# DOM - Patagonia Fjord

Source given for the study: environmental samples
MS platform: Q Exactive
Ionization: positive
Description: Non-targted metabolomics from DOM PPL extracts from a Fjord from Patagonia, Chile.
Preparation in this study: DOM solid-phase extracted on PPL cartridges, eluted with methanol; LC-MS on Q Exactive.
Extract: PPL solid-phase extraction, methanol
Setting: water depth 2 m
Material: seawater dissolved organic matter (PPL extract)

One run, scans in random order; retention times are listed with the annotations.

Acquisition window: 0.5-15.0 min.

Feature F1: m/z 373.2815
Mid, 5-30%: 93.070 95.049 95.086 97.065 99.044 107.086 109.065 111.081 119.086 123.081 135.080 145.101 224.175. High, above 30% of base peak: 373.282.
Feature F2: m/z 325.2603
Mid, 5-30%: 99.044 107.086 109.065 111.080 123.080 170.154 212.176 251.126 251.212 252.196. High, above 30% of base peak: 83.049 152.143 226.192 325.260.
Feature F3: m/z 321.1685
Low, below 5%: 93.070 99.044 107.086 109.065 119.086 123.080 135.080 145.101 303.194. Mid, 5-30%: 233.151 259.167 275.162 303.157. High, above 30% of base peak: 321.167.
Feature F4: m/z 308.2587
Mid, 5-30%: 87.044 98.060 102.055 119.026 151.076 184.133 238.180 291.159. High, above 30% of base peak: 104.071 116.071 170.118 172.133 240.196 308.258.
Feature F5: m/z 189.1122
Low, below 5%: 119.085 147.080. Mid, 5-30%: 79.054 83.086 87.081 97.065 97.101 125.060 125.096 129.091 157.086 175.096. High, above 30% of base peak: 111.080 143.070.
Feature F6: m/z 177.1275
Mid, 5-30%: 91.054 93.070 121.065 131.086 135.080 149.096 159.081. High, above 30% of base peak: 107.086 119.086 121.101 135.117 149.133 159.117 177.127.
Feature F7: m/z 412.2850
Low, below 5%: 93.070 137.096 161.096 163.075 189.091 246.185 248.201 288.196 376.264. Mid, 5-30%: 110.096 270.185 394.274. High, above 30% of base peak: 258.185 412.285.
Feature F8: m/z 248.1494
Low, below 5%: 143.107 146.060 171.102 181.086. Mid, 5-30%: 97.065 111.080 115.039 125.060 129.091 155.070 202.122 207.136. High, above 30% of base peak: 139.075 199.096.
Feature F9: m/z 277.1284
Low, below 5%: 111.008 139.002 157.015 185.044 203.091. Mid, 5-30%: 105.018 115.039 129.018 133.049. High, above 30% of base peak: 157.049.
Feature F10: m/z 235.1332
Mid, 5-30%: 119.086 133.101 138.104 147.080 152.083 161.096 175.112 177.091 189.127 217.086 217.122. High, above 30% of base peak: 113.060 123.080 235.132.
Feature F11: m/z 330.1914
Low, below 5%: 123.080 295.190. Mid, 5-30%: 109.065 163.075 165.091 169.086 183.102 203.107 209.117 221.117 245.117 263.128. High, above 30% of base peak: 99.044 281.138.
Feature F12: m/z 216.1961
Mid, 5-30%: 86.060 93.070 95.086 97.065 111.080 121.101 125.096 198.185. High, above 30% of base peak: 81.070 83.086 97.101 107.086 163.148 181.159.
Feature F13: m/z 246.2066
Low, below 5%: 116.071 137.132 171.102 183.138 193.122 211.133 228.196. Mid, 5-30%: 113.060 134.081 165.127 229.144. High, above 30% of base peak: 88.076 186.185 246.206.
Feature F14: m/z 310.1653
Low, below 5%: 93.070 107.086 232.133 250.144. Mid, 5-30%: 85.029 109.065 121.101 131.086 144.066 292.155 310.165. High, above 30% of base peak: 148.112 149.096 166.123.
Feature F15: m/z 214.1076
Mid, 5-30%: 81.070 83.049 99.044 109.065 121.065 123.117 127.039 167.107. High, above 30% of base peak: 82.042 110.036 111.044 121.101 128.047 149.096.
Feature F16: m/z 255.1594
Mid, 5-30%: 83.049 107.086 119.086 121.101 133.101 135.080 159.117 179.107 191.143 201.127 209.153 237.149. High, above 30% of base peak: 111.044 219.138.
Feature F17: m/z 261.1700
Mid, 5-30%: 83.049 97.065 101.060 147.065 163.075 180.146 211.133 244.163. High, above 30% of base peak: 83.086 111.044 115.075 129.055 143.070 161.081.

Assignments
F1 (373.2815): Formula C18H36N4O4 ([M+H]+), rings plus double bonds: 3. No structure assigned. tR 6.3 min.
Assigned peaks: 93.070 = C7H9+ | 95.049 = C6H7O+ | 95.086 = C7H11+ | 97.065 = C6H9O+ | 99.044 = C5H7O2+ | 107.086 = C8H11+ | 109.065 = C7H9O+ | 111.081 = C7H11O+ | 119.086 = C9H11+ | 145.101 = C11H13+ | 224.175 = C12H22N3O+ (loss of C6H15NO3) | 373.282 = C18H37N4O4+ precursor
F2 (325.2603): Ion C17H33N4O2+; neutral C17H32N4O2, RDBE 4; structure open. tR 6.6 min.
Assigned peaks: 83.049 = C5H7O+ | 99.044 = C5H7O2+ | 107.086 = C8H11+ | 109.065 = C7H9O+ | 111.080 = C7H11O+ | 152.143 = C10H18N+ (loss of C7H15N3O2) | 170.154 = C10H20NO+ (loss of C7H13N3O) | 212.176 = C11H22N3O+ (loss of C6H11NO) | 226.192 = C12H24N3O+ (loss of C5H9NO) | 251.212 = C15H27N2O+ (loss of C2H6N2O) | 252.196 = C15H26NO2+ (loss of C2H7N3) | 325.260 = C17H33N4O2+ precursor
F3 (321.1685): Likely formula C16H26O5 ([M+Na]+, ion C16H26NaO5+). tR 7.2 min.
Candidates for C16H26O5 [M+Na]+, with the chance of each: CC1CCC2(C)C(C)C(O)OC3OC4(C)CCC1C32OO4, p=0.13 | CC1CCC2C(C)C(O)OC3OC4(C)CCC1C32COO4, p=0.07 | CC1CCC2C(C)C(O)OC3OC4(C)CCCC1C32OO4, p=0.03 | other, p=0.77
Assigned peaks: 93.070 = C7H9+ | 99.044 = C5H7O2+ | 107.086 = C8H11+ | 109.065 = C7H9O+ | 119.086 = C9H11+ | 145.101 = C11H13+ (loss of C5H13NaO5) | 233.151 = C13H22NaO2+ (loss of C3H4O3) | 259.167 = C15H24NaO2+ (loss of CH2O3) | 275.162 = C15H24NaO3+ (loss of CH2O2) | 303.157 = C16H24NaO4+ (loss of H2O) | 321.167 = C16H26NaO5+ precursor
F4 (308.2587): The ion is C19H34NO2+. tR 7.1 min.
Assigned peaks: 87.044 = C4H7O2+ | 98.060 = C5H8NO+ | 102.055 = C4H8NO2+ | 104.071 = C4H10NO2+ | 116.071 = C5H10NO2+ (loss of C14H24) | 151.076 = C9H11O2+ (loss of C10H23N) | 170.118 = C9H16NO2+ (loss of C10H18) | 172.133 = C9H18NO2+ (loss of C10H16) | 184.133 = C10H18NO2+ (loss of C9H16) | 238.180 = C14H24NO2+ (loss of C5H10) | 240.196 = C14H26NO2+ (loss of C5H8) | 308.258 = C19H34NO2+ precursor
F5 (189.1122): Likely formula C9H16O4 ([M+H]+, ion C9H17O4+). tR 7.1 min.
Assigned peaks: 79.054 = C6H7+ (loss of C3H10O4) | 83.086 = C6H11+ (loss of C3H6O4) | 87.081 = C5H11O+ (loss of C4H6O3) | 97.065 = C6H9O+ (loss of C3H8O3) | 97.101 = C7H13+ (loss of C2H4O4) | 111.080 = C7H11O+ (loss of C2H6O3) | 125.060 = C7H9O2+ (loss of C2H8O2) | 125.096 = C8H13O+ (loss of CH2O2 + H2O) | 129.091 = C7H13O2+ (loss of C2H4O2) | 143.070 = C7H11O3+ (loss of C2H6O) | 157.086 = C8H13O3+ (loss of CH4O) | 175.096 = C8H15O4+ (loss of CH2)
F6 (177.1275): The ion is C12H17O+. tR 6.8 min.
Assigned peaks: 91.054 = C7H7+ (loss of C5H10O) | 93.070 = C7H9+ (loss of C5H8O) | 107.086 = C8H11+ (loss of C4H6O) | 119.086 = C9H11+ (loss of C3H6O) | 121.065 = C8H9O+ (loss of C4H8) | 131.086 = C10H11+ (loss of C2H6O) | 135.117 = C10H15+ (loss of C2H2O) | 149.096 = C10H13O+ (loss of C2H4) | 149.133 = C11H17+ (loss of CO) | 159.117 = C12H15+ (loss of H2O) | 177.127 = C12H17O+ precursor
F7 (412.2850): The ion is C26H38NO3+. tR 6.8 min.
Assigned peaks: 93.070 = C7H9+ | 110.096 = C7H12N+ | 137.096 = C9H13O+ | 163.075 = C10H11O2+ | 189.091 = C12H13O2+ | 258.185 = C17H24NO+ (loss of C9H14O2) | 270.185 = C18H24NO+ (loss of C8H14O2) | 288.196 = C18H26NO2+ (loss of C8H12O) | 394.274 = C26H36NO2+ (loss of H2O) | 412.285 = C26H38NO3+ precursor
F8 (248.1494): Likely formula C11H18O5 ([M+NH4]+, ion C11H22NO5+). tR 7.2 min.
Assigned peaks: 97.065 = C6H9O+ (loss of C5H13NO4) | 111.080 = C7H11O+ (loss of C4H11NO4) | 115.039 = C5H7O3+ (loss of C6H15NO2) | 125.060 = C7H9O2+ (loss of C4H13NO3) | 129.091 = C7H13O2+ (loss of C4H9NO3) | 139.075 = C8H11O2+ (loss of C3H11NO3) | 155.070 = C8H11O3+ (loss of C3H11NO2) | 199.096 = C10H15O4+ (loss of CH7NO)
F9 (277.1284): Level 2: Triethyl citrate | C12H20O7 | [M+H]+ | CCOC(=O)CC(O)(CC(=O)OCC)C(=O)OCC. Class: Organic acids and derivatives > Carboxylic acids and derivatives. tR 6.9 min.
Assigned peaks: 105.018 = C3H5O4+ (loss of C9H16O3) | 111.008 = C5H3O3+ (loss of C7H18O4) | 115.039 = C5H7O3+ (loss of C7H14O4) | 129.018 = C5H5O4+ (loss of C7H16O3) | 133.049 = C5H9O4+ (loss of C7H12O3) | 157.049 = C7H9O4+ (loss of C5H12O3) | 203.091 = C9H15O5+ (loss of C3H6O2)
F10 (235.1332): The ion is C14H19O3+. tR 6.1 min.
Assigned peaks: 113.060 = C6H9O2+ (loss of C8H10O) | 119.086 = C9H11+ (loss of C5H8O3) | 147.080 = C10H11O+ (loss of C4H8O2) | 152.083 = C9H12O2+• | 161.096 = C11H13O+ (loss of C3H6O2) | 175.112 = C12H15O+ (loss of C2H4O2) | 177.091 = C11H13O2+ (loss of C3H6O) | 189.127 = C13H17O+ (loss of CH2O2) | 217.122 = C14H17O2+ (loss of H2O) | 235.132 = C14H19O3+ precursor
F11 (330.1914): Likely formula C16H24O6 ([M+NH4]+, ion C16H28NO6+). tR 6.7 min.
Assigned peaks: 99.044 = C5H7O2+ | 109.065 = C7H9O+ | 163.075 = C10H11O2+ (loss of C6H17NO4) | 165.091 = C10H13O2+ (loss of C6H15NO4) | 169.086 = C9H13O3+ (loss of C7H15NO3) | 183.102 = C10H15O3+ (loss of C6H13NO3) | 203.107 = C13H15O2+ (loss of C3H13NO4) | 209.117 = C12H17O3+ (loss of C4H11NO3) | 221.117 = C13H17O3+ (loss of C3H11NO3) | 245.117 = C15H17O3+ (loss of CH11NO3) | 263.128 = C15H19O4+ (loss of CH9NO2) | 281.138 = C15H21O5+ (loss of CH7NO)
F12 (216.1961): The ion is C12H26NO2+. Confidence 1.00. tR 6.8 min.
Assigned peaks: 81.070 = C6H9+ (loss of C6H17NO2) | 83.086 = C6H11+ (loss of C6H15NO2) | 86.060 = C4H8NO+ (loss of C8H18O) | 93.070 = C7H9+ (loss of C5H17NO2) | 95.086 = C7H11+ (loss of C5H15NO2) | 97.065 = C6H9O+ (loss of C6H17NO) | 97.101 = C7H13+ (loss of C5H13NO2) | 107.086 = C8H11+ (loss of C4H15NO2) | 111.080 = C7H11O+ (loss of C5H15NO) | 163.148 = C12H19+ (loss of 2 H2O + NH3) | 181.159 = C12H21O+ (loss of H2O + NH3) | 198.185 = C12H24NO+ (loss of H2O)
F13 (246.2066): The ion is C13H28NO3+. tR 6.4 min.
Assigned peaks: 88.076 = C4H10NO+ (loss of C9H18O2) | 113.060 = C6H9O2+ (loss of C7H19NO) | 116.071 = C5H10NO2+ (loss of C8H18O) | 134.081 = C5H12NO3+ (loss of C8H16) | 137.132 = C10H17+ (loss of C3H11NO3) | 165.127 = C11H17O+ (loss of C2H11NO2) | 183.138 = C11H19O2+ (loss of C2H9NO) | 186.185 = C11H24NO+ (loss of C2H4O2) | 228.196 = C13H26NO2+ (loss of H2O) | 246.206 = C13H28NO3+ precursor
F14 (310.1653): The ion is C16H24NO5+. tR 6.5 min.
Assigned peaks: 85.029 = C4H5O2+ | 93.070 = C7H9+ | 109.065 = C7H9O+ | 131.086 = C10H11+ (loss of C6H13NO5) | 144.066 = C6H10NO3+ (loss of C10H14O2) | 148.112 = C10H14N+ (loss of C6H10O5) | 149.096 = C10H13O+ (loss of C6H11NO4) | 166.123 = C10H16NO+ (loss of C6H8O4) | 232.133 = C14H18NO2+ (loss of C2H6O3) | 292.155 = C16H22NO4+ (loss of H2O) | 310.165 = C16H24NO5+ precursor
F15 (214.1076): The ion is C10H16NO4+. tR 6.4 min.
Assigned peaks: 81.070 = C6H9+ (loss of C4H7NO4) | 83.049 = C5H7O+ (loss of C5H9NO3) | 99.044 = C5H7O2+ (loss of C5H9NO2) | 109.065 = C7H9O+ (loss of C3H7NO3) | 110.036 = C6H6O2+• | 111.044 = C6H7O2+ (loss of C4H9NO2) | 121.065 = C8H9O+ (loss of C2H7NO3) | 123.117 = C9H15+ (loss of CHNO4) | 127.039 = C6H7O3+ (loss of C4H9NO)
F16 (255.1594): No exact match. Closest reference: 7-methylidene-10-oxo-4-propan-2-ylundec-5-enoic acid, C=C(C=CC(CCC(=O)O)C(C)C)CCC(C)=O ([M+H]+ 253.1798), shifted by +1.9793 (+O -CH2). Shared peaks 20, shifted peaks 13. That gives C14H22O4 ([M+H]+). Treat the relationship as a lead only. tR 7.0 min.
Assigned peaks: 83.049 = C5H7O+ (loss of C9H16O3) | 107.086 = C8H11+ (loss of C6H12O4) | 111.044 = C6H7O2+ (loss of C8H16O2) | 119.086 = C9H11+ (loss of C5H12O4) | 159.117 = C12H15+ (loss of C2H8O4) | 179.107 = C11H15O2+ (loss of C3H8O2) | 191.143 = C13H19O+ (loss of CH2O2 + H2O) | 201.127 = C14H17O+ (loss of 3 H2O) | 219.138 = C14H19O2+ (loss of 2 H2O) | 237.149 = C14H21O3+ (loss of H2O)
F17 (261.1700): Likely formula C13H24O5 ([M+H]+, ion C13H25O5+). tR 7.3 min.
Candidates for C13H24O5 [M+H]+, with the chance of each: 6-O-(6-hydroxyhexyl) 1-O-methyl hexanedioate, COC(=O)CCCCC(=O)OCCCCCCO, p=0.10 | other, p=0.90
Assigned peaks: 83.049 = C5H7O+ (loss of C8H18O4) | 83.086 = C6H11+ (loss of C7H14O5) | 97.065 = C6H9O+ (loss of C7H16O4) | 101.060 = C5H9O2+ (loss of C8H16O3) | 111.044 = C6H7O2+ (loss of C7H18O3) | 115.075 = C6H11O2+ (loss of C7H14O3) | 129.055 = C6H9O3+ (loss of C7H16O2) | 143.070 = C7H11O3+ (loss of C6H14O2) | 147.065 = C6H11O4+ (loss of C7H14O) | 161.081 = C7H13O4+ (loss of C6H12O) | 163.075 = C10H11O2+ (loss of C3H14O3) | 211.133 = C12H19O3+ (loss of CH6O2)
